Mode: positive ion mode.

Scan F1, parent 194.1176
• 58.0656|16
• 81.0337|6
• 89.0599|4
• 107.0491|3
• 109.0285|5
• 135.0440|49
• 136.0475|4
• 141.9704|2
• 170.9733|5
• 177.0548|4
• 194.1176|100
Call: Composition C11H16NO2+; not identified further. tR 13 s.
Structure candidates for C11H16NO2 [M]+, most likely first: (4-carboxyphenyl)methyl-trimethylazanium, C[N+](C)(C)Cc1ccc(C(=O)O)cc1, p=0.30 | (3-carboxyphenyl)methyl-trimethylazanium, C[N+](C)(C)Cc1cccc(C(=O)O)c1, p=0.04 | other, p=0.66
Peak assignments: m/z 58.0656 C3H8N+ | m/z 81.0337 C5H5O+ | m/z 107.0491 C7H7O+ (C4H9NO lost) | m/z 109.0285 C6H5O2+ (C5H11N lost) | m/z 135.0440 C8H7O2+ (C3H9N lost) | m/z 194.1176 C11H16NO2+ precursor

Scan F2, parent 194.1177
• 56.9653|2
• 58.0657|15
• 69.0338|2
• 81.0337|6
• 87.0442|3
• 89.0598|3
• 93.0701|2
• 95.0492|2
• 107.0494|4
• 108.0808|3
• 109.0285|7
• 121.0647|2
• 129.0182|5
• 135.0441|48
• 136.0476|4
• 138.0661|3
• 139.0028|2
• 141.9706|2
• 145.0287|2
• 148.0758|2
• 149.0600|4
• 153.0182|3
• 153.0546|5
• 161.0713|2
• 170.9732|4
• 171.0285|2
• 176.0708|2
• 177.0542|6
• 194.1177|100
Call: Composition C11H16NO2+; not identified further. tR 27 s.
Structure candidates for C11H16NO2 [M]+, most likely first: (4-carboxyphenyl)methyl-trimethylazanium, C[N+](C)(C)Cc1ccc(C(=O)O)cc1, p=0.30 | (3-carboxyphenyl)methyl-trimethylazanium, C[N+](C)(C)Cc1cccc(C(=O)O)c1, p=0.04 | other, p=0.66
Peak assignments: m/z 58.0657 C3H8N+ | m/z 69.0338 C4H5O+ | m/z 81.0337 C5H5O+ | m/z 87.0442 C4H7O2+ | m/z 93.0701 C7H9+ | m/z 95.0492 C6H7O+ (C5H9NO lost) | m/z 107.0494 C7H7O+ (C4H9NO lost) | m/z 108.0808 C7H10N+ (C4H6O2 lost) | m/z 109.0285 C6H5O2+ (C5H11N lost) | m/z 121.0647 C8H9O+ (C3H7NO lost) | m/z 135.0441 C8H7O2+ (C3H9N lost) | m/z 148.0758 C9H10NO+ (C2H6O lost) | m/z 149.0600 C9H9O2+ (C2H7N lost) | m/z 194.1177 C11H16NO2+ precursor

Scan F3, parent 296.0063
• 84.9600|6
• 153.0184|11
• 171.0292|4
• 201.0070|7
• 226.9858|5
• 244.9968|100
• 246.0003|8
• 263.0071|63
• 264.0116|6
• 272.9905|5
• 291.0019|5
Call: Unassigned. tR 29 s.

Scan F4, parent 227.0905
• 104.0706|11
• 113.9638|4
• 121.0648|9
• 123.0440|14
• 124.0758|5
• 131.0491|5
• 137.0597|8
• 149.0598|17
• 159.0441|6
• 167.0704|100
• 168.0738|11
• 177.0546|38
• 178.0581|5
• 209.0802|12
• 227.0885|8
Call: Likely formula C11H14O5 ([M+H]+, ion C11H15O5+). tR 30 s.
Peak assignments: m/z 121.0648 C8H9O+ | m/z 123.0440 C7H7O2+ | m/z 131.0491 C9H7O+ (C2H8O4 lost) | m/z 137.0597 C8H9O2+ (C3H6O3 lost) | m/z 149.0598 C9H9O2+ (C2H6O3 lost) | m/z 159.0441 C10H7O2+ (CH8O3 lost) | m/z 167.0704 C9H11O3+ (C2H4O2 lost) | m/z 177.0546 C10H9O3+ (CH6O2 lost) | m/z 209.0802 C11H13O4+ (H2O lost)

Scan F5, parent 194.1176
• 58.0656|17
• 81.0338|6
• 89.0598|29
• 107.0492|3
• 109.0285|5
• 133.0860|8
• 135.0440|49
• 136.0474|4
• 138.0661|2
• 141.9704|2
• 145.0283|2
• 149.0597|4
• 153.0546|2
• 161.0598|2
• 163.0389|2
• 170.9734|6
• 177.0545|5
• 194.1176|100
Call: Composition C11H16NO2+; not identified further. tR 37 s.
Structure candidates for C11H16NO2 [M]+, most likely first: (4-carboxyphenyl)methyl-trimethylazanium, C[N+](C)(C)Cc1ccc(C(=O)O)cc1, p=0.10 | other, p=0.90
Peak assignments: m/z 58.0656 C3H8N+ | m/z 81.0338 C5H5O+ | m/z 107.0492 C7H7O+ (C4H9NO lost) | m/z 109.0285 C6H5O2+ (C5H11N lost) | m/z 135.0440 C8H7O2+ (C3H9N lost) | m/z 149.0597 C9H9O2+ (C2H7N lost) | m/z 194.1176 C11H16NO2+ precursor

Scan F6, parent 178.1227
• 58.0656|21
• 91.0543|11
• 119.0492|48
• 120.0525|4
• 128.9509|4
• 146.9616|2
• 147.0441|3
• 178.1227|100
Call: Composition C11H16NO+; not identified further. Class: Benzene and substituted derivatives. tR 37 s.
Structure candidates for C11H16NO [M]+, most likely first: (3-formylphenyl)methyl-trimethylazanium, C[N+](C)(C)Cc1cccc(C=O)c1, p=0.18 | (2-formylphenyl)methyl-trimethylazanium, C[N+](C)(C)Cc1ccccc1C=O, p=0.18 | trimethyl(phenacyl)azanium, C[N+](C)(C)CC(=O)c1ccccc1, p=0.16 | (4-formylphenyl)methyl-trimethylazanium, C[N+](C)(C)Cc1ccc(C=O)cc1, p=0.04 | other, p=0.44
Peak assignments: m/z 58.0656 C3H8N+ | m/z 91.0543 C7H7+ (C4H9NO lost) | m/z 119.0492 C8H7O+ (C3H9N lost) | m/z 178.1227 C11H16NO+ precursor

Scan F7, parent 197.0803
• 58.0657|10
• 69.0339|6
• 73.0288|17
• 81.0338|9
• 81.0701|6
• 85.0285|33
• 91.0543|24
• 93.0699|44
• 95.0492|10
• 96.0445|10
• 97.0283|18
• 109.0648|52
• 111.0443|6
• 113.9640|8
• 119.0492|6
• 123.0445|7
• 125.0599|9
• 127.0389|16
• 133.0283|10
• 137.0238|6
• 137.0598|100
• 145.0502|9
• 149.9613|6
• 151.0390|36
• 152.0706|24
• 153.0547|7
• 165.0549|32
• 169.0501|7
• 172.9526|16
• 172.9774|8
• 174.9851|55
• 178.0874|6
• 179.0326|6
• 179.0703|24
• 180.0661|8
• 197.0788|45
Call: Composition C10H13O4+; not identified further. tR 39 s.
Peak assignments: m/z 69.0339 C4H5O+ | m/z 73.0288 C3H5O2+ | m/z 81.0338 C5H5O+ | m/z 81.0701 C6H9+ | m/z 85.0285 C4H5O2+ | m/z 91.0543 C7H7+ | m/z 93.0699 C7H9+ | m/z 95.0492 C6H7O+ | m/z 97.0283 C5H5O2+ | m/z 109.0648 C7H9O+ (C3H4O3 lost) | m/z 111.0443 C6H7O2+ (C4H6O2 lost) | m/z 119.0492 C8H7O+ (C2H6O3 lost) | m/z 123.0445 C7H7O2+ (C3H6O2 lost) | m/z 125.0599 C7H9O2+ (C3H4O2 lost) | m/z 127.0389 C6H7O3+ (C4H6O lost) | m/z 133.0283 C8H5O2+ (C2H8O2 lost) | m/z 137.0238 C7H5O3+ (C3H8O lost) | m/z 137.0598 C8H9O2+ (C2H4O2 lost) | m/z 145.0502 C6H9O4+ (C4H4 lost) | m/z 151.0390 C8H7O3+ (C2H6O lost) | m/z 153.0547 C8H9O3+ (C2H4O lost) | m/z 165.0549 C9H9O3+ (CH4O lost) | m/z 169.0501 C8H9O4+ (C2H4 lost) | m/z 179.0703 C10H11O3+ (H2O lost) | m/z 197.0788 C10H13O4+ precursor

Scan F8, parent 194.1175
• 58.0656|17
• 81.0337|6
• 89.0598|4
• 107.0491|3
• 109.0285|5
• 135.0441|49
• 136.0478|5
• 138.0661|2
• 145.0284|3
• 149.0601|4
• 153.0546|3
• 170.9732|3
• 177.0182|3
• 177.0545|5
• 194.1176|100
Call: Composition C11H16NO2+; not identified further. tR 47 s.
Structure candidates for C11H16NO2 [M]+, most likely first: (4-carboxyphenyl)methyl-trimethylazanium, C[N+](C)(C)Cc1ccc(C(=O)O)cc1, p=0.30 | (3-carboxyphenyl)methyl-trimethylazanium, C[N+](C)(C)Cc1cccc(C(=O)O)c1, p=0.04 | other, p=0.66
Peak assignments: m/z 58.0656 C3H8N+ | m/z 81.0337 C5H5O+ | m/z 107.0491 C7H7O+ (C4H9NO lost) | m/z 109.0285 C6H5O2+ (C5H11N lost) | m/z 135.0441 C8H7O2+ (C3H9N lost) | m/z 149.0601 C9H9O2+ (C2H7N lost) | m/z 194.1176 C11H16NO2+ precursor

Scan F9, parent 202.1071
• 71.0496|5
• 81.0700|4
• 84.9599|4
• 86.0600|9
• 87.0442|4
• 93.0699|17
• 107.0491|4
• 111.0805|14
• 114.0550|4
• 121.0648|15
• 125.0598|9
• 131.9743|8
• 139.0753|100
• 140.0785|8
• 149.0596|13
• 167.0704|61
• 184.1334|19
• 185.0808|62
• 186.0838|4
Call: Composition C9H16NO4+; not identified further. tR 56 s.
Peak assignments: m/z 71.0496 C4H7O+ | m/z 81.0700 C6H9+ | m/z 87.0442 C4H7O2+ | m/z 93.0699 C7H9+ | m/z 107.0491 C7H7O+ (C2H9NO3 lost) | m/z 111.0805 C7H11O+ (C2H5NO3 lost) | m/z 121.0648 C8H9O+ (CH7NO3 lost) | m/z 125.0598 C7H9O2+ (C2H7NO2 lost) | m/z 139.0753 C8H11O2+ (CH5NO2 lost) | m/z 149.0596 C9H9O2+ (2 H2O + NH3 lost) | m/z 167.0704 C9H11O3+ (H2O + NH3 lost) | m/z 185.0808 C9H13O4+ (NH3 lost)

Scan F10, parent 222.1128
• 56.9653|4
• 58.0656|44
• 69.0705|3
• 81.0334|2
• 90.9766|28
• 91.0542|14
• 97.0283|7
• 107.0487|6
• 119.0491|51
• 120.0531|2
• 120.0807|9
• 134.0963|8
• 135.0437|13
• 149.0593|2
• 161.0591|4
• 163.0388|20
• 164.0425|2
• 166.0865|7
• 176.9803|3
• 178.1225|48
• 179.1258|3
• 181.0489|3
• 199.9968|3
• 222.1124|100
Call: Composition C12H16NO3+; not identified further. tR 57 s.
Structure candidates for C12H16NO3 [M]+, most likely first: C[N+](C)(C)CC(=O)c1ccc(C(=O)O)cc1 (in silico), p=0.09 | C[N+](C)(C)C(C(=O)O)C(=O)c1ccccc1 (in silico), p=0.07 | other, p=0.84
Peak assignments: m/z 58.0656 C3H8N+ | m/z 69.0705 C5H9+ | m/z 81.0334 C5H5O+ | m/z 91.0542 C7H7+ | m/z 97.0283 C5H5O2+ | m/z 107.0487 C7H7O+ | m/z 119.0491 C8H7O+ | m/z 120.0807 C8H10N+ | m/z 134.0963 C9H12N+ (C3H4O3 lost) | m/z 135.0437 C8H7O2+ (C4H9NO lost) | m/z 149.0593 C9H9O2+ (C3H7NO lost) | m/z 161.0591 C10H9O2+ (C2H7NO lost) | m/z 163.0388 C9H7O3+ (C3H9N lost) | m/z 166.0865 C9H12NO2+ (C3H4O lost) | m/z 178.1225 C11H16NO+ (CO2 lost) | m/z 222.1124 C12H16NO3+ precursor

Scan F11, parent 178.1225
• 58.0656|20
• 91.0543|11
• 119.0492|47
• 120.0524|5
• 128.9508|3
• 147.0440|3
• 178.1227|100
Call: Composition C11H16NO+; not identified further. Class: Benzene and substituted derivatives. tR 58 s.
Structure candidates for C11H16NO [M]+, most likely first: (3-formylphenyl)methyl-trimethylazanium, C[N+](C)(C)Cc1cccc(C=O)c1, p=0.18 | (2-formylphenyl)methyl-trimethylazanium, C[N+](C)(C)Cc1ccccc1C=O, p=0.18 | trimethyl(phenacyl)azanium, C[N+](C)(C)CC(=O)c1ccccc1, p=0.16 | (4-formylphenyl)methyl-trimethylazanium, C[N+](C)(C)Cc1ccc(C=O)cc1, p=0.04 | other, p=0.44
Peak assignments: m/z 58.0656 C3H8N+ | m/z 91.0543 C7H7+ (C4H9NO lost) | m/z 119.0492 C8H7O+ (C3H9N lost) | m/z 178.1227 C11H16NO+ precursor

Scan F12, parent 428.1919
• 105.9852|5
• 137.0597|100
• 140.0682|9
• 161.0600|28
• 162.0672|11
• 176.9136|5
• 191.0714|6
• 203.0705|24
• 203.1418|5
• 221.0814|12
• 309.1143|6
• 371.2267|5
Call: Likely formula C20H26O9 ([M+NH4]+, ion C20H30NO9+). tR 63 s.
Structure candidates for C20H26O9 [M+NH4]+, most likely first: COc1cc(C(O)C(CO)Oc2ccc(C(O)C(O)CO)cc2OC)ccc1O, p=0.49 | other, p=0.51
Peak assignments: m/z 137.0597 C8H9O2+ | m/z 161.0600 C10H9O2+ | m/z 162.0672 C10H10O2+• | m/z 203.0705 C12H11O3+ | m/z 221.0814 C12H13O4+

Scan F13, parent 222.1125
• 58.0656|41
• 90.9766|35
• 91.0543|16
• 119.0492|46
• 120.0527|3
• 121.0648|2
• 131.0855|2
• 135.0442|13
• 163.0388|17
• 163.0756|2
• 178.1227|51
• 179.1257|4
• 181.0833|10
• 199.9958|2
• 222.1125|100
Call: Composition C12H16NO3+; not identified further. tR 67 s.
Structure candidates for C12H16NO3 [M]+, most likely first: C[N+](C)(C)CC(=O)c1ccc(C(=O)O)cc1 (in silico), p=0.09 | C[N+](C)(C)C(C(=O)O)C(=O)c1ccccc1 (in silico), p=0.07 | other, p=0.84
Peak assignments: m/z 58.0656 C3H8N+ | m/z 91.0543 C7H7+ | m/z 119.0492 C8H7O+ | m/z 121.0648 C8H9O+ | m/z 131.0855 C10H11+ (C2H5NO3 lost) | m/z 135.0442 C8H7O2+ (C4H9NO lost) | m/z 163.0388 C9H7O3+ (C3H9N lost) | m/z 163.0756 C10H11O2+ (C2H5NO lost) | m/z 178.1227 C11H16NO+ (CO2 lost) | m/z 222.1125 C12H16NO3+ precursor

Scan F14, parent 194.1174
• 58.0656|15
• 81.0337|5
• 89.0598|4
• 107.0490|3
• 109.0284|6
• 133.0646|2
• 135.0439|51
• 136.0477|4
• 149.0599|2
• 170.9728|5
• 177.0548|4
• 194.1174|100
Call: Composition C11H16NO2+; not identified further. tR 68 s.
Structure candidates for C11H16NO2 [M]+, most likely first: (4-carboxyphenyl)methyl-trimethylazanium, C[N+](C)(C)Cc1ccc(C(=O)O)cc1, p=0.30 | (3-carboxyphenyl)methyl-trimethylazanium, C[N+](C)(C)Cc1cccc(C(=O)O)c1, p=0.04 | other, p=0.66
Peak assignments: m/z 58.0656 C3H8N+ | m/z 81.0337 C5H5O+ | m/z 107.0490 C7H7O+ (C4H9NO lost) | m/z 109.0284 C6H5O2+ (C5H11N lost) | m/z 133.0646 C9H9O+ (C2H7NO lost) | m/z 135.0439 C8H7O2+ (C3H9N lost) | m/z 149.0599 C9H9O2+ (C2H7N lost) | m/z 194.1174 C11H16NO2+ precursor

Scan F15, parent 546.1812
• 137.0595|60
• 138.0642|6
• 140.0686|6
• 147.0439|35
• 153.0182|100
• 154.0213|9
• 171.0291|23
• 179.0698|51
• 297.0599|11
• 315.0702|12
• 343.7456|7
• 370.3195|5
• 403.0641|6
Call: Likely formula C23H28O14 ([M+NH4]+, ion C23H32NO14+). tR 75 s.
Structure candidates for C23H28O14 [M+NH4]+, most likely first: Debenzoylgalloylpaeoniflorin, CC12CC3(O)OC(O1)C1(CO)C3CC21OC1OC(COC(=O)c2cc(O)c(O)c(O)c2)C(O)C(O)C1O, p=0.19 | COc1cc(C(O)C(CO)OC2OC(COC(=O)c3cc(O)c(O)c(O)c3)C(O)C(O)C2O)ccc1O, p=0.13 | COc1ccc(C(O)C(O)CO)cc1OC1OC(COC(=O)c2cc(O)c(O)c(O)c2)C(O)C(O)C1O, p=0.06 | CC12CC(O)C3CC1(OC1OC(COC(=O)c4cc(O)c(O)c(O)c4)C(O)C(O)C1O)C3(CO)C(=O)O2, p=0.05 | COc1cc(C(O)C(O)CO)ccc1OC1OC(COC(=O)c2cc(O)c(O)c(O)c2)C(O)C(O)C1O (in silico), p=0.04 | other, p=0.53
Peak assignments: m/z 137.0595 C8H9O2+ | m/z 147.0439 C9H7O2+ | m/z 153.0182 C7H5O4+ | m/z 171.0291 C7H7O5+ | m/z 179.0698 C10H11O3+ | m/z 297.0599 C13H13O8+ | m/z 315.0702 C13H15O9+

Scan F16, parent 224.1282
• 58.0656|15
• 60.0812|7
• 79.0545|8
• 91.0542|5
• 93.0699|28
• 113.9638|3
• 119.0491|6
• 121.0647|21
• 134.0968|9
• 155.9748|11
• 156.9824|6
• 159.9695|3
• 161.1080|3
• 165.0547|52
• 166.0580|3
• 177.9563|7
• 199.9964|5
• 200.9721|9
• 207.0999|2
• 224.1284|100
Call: Composition C12H18NO3+; not identified further. tR 78 s.
Peak assignments: m/z 58.0656 C3H8N+ | m/z 60.0812 C3H10N+ | m/z 79.0545 C6H7+ | m/z 91.0542 C7H7+ | m/z 93.0699 C7H9+ | m/z 119.0491 C8H7O+ | m/z 121.0647 C8H9O+ | m/z 134.0968 C9H12N+ (C3H6O3 lost) | m/z 165.0547 C9H9O3+ (C3H9N lost) | m/z 224.1284 C12H18NO3+ precursor

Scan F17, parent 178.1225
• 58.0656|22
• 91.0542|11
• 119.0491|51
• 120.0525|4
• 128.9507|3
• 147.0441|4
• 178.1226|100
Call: Composition C11H16NO+; not identified further. Class: Benzene and substituted derivatives. tR 79 s.
Structure candidates for C11H16NO [M]+, most likely first: (3-formylphenyl)methyl-trimethylazanium, C[N+](C)(C)Cc1cccc(C=O)c1, p=0.18 | (2-formylphenyl)methyl-trimethylazanium, C[N+](C)(C)Cc1ccccc1C=O, p=0.18 | trimethyl(phenacyl)azanium, C[N+](C)(C)CC(=O)c1ccccc1, p=0.16 | (4-formylphenyl)methyl-trimethylazanium, C[N+](C)(C)Cc1ccc(C=O)cc1, p=0.04 | other, p=0.44
Peak assignments: m/z 58.0656 C3H8N+ | m/z 91.0542 C7H7+ (C4H9NO lost) | m/z 119.0491 C8H7O+ (C3H9N lost) | m/z 178.1226 C11H16NO+ precursor

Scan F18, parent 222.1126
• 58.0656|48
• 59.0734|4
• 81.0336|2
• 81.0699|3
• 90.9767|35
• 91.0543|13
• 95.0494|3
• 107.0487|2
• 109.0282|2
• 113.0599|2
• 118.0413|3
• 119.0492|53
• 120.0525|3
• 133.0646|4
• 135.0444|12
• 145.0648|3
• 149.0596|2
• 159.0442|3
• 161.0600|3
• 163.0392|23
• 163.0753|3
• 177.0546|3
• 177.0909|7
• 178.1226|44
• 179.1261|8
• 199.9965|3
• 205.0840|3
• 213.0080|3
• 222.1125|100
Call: Composition C12H16NO3+; not identified further. tR 82 s.
Structure candidates for C12H16NO3 [M]+, most likely first: C[N+](C)(C)CC(=O)c1ccc(C(=O)O)cc1 (in silico), p=0.09 | C[N+](C)(C)C(C(=O)O)C(=O)c1ccccc1 (in silico), p=0.07 | other, p=0.84
Peak assignments: m/z 58.0656 C3H8N+ | m/z 81.0336 C5H5O+ | m/z 81.0699 C6H9+ | m/z 91.0543 C7H7+ | m/z 95.0494 C6H7O+ | m/z 107.0487 C7H7O+ | m/z 109.0282 C6H5O2+ | m/z 113.0599 C6H9O2+ | m/z 119.0492 C8H7O+ | m/z 133.0646 C9H9O+ (C3H7NO2 lost) | m/z 135.0444 C8H7O2+ (C4H9NO lost) | m/z 145.0648 C10H9O+ (C2H7NO2 lost) | m/z 149.0596 C9H9O2+ (C3H7NO lost) | m/z 159.0442 C10H7O2+ (C2H9NO lost) | m/z 161.0600 C10H9O2+ (C2H7NO lost) | m/z 163.0392 C9H7O3+ (C3H9N lost) | m/z 163.0753 C10H11O2+ (C2H5NO lost) | m/z 177.0546 C10H9O3+ (C2H7N lost) | m/z 177.0909 C11H13O2+ (CH3NO lost) | m/z 178.1226 C11H16NO+ (CO2 lost) | m/z 222.1125 C12H16NO3+ precursor

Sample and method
Sample origin: Mus musculus
Instrument: Q Exactive
Preparation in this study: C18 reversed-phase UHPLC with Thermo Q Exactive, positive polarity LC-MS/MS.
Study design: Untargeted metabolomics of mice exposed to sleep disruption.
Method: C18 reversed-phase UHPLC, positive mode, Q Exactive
Strain: C57BL/6N
Treatment: sleep disruption (group not specified)
Title: ONR MouseStudy
Keywords: Sleep disruption
